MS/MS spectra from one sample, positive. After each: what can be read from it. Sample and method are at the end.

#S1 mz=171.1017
83.0857:24[C6H11+ loss of C3H4O3] 93.0700:27[C7H9+ loss of C2H6O3] 97.0077:14 107.0856:33[C8H11+ loss of CH2O2 + H2O] 111.0442:9[C6H7O2+ loss of C3H8O] 111.0806:100[C7H11O+ loss of C2H4O2] 125.0962:75[C8H13O+ loss of CH2O2] 130.0080:10 148.0186:16 153.0912:21[C9H13O2+ loss of H2O]
-> C9H15O3+; most likely C9H14O3 as [M+H]+. No structure assigned. Confidence 0.87. Retention time: 250 s.

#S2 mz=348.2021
81.0701:5[C6H9+] 101.0599:11[C5H9O2+] 109.0650:41[C7H9O+] 111.0442:5[C6H7O2+] 123.0805:11[C8H11O+] 127.0755:4[C7H11O2+] 141.0912:3 147.0654:4 169.0862:100[C9H13O3+ loss of C7H17NO4] 313.1638:5[C16H25O6+ loss of H2O + NH3]
-> C16H30NO7+; most likely C16H26O7 as [M+NH4]+. No structure assigned. Confidence 0.97. Retention time: 249 s.

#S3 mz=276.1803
88.0759:67[C4H10NO+ loss of C9H16O4] 106.0864:100[C4H12NO2+ loss of C9H14O3] 113.0597:10[C6H9O2+ loss of C7H17NO3] 155.0707:9 215.1280:38[C11H19O4+ loss of C2H7NO] 223.0969:10 240.1601:21[C13H22NO3+ loss of 2 H2O] 241.1075:9 244.1693:15 258.1701:44[C13H24NO4+ loss of H2O]
-> C13H26NO5+; most likely C13H25NO5 as [M+H]+. No structure assigned. Confidence 0.95. Retention time: 249 s.
Candidates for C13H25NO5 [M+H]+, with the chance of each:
- 19% O=C(O)CCCCCCCC(=O)OCCNCCO (in silico)
- 5% O=C(O)CCCCCCCC(=O)N(CCO)CCO (in silico)
- 76% something else

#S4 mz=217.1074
79.0545:4 91.0541:2 93.0700:31[C7H9+ loss of C3H8O5] 121.0649:65[C8H9O+ loss of C2H8O4] 139.0753:4[C8H11O2+ loss of C2H6O3] 153.0912:100[C9H13O2+ loss of CH2O2 + H2O] 155.0705:2 181.0863:5[C10H13O3+ loss of 2 H2O] 199.0966:5[C10H15O4+ loss of H2O] 217.1069:3[precursor]
-> Ion formula probably C10H17O5+. Confidence 0.81. Retention time: 247 s.

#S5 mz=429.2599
105.0701:7[C8H9+] 124.0762:8[C7H10NO+] 147.1168:11[C11H15+] 148.0755:9[C9H10NO+] 166.0864:15[C9H12NO2+] 192.1389:9[C12H18NO+] 375.2282:19[C21H31N2O4+ loss of 3 H2O] 393.2386:48[C21H33N2O5+ loss of 2 H2O] 411.2495:100[C21H35N2O6+ loss of H2O] 429.2597:24[precursor]
-> C21H37N2O7+; most likely C21H36N2O7 as [M+H]+. No structure assigned. Confidence 0.97. Retention time: 247 s.

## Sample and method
Species: Pseudo-nitzschia multiseries
Mass spectrometer: Q-Exactive
This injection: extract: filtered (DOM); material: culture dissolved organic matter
Study: Pseudonitzschia Metabolomes
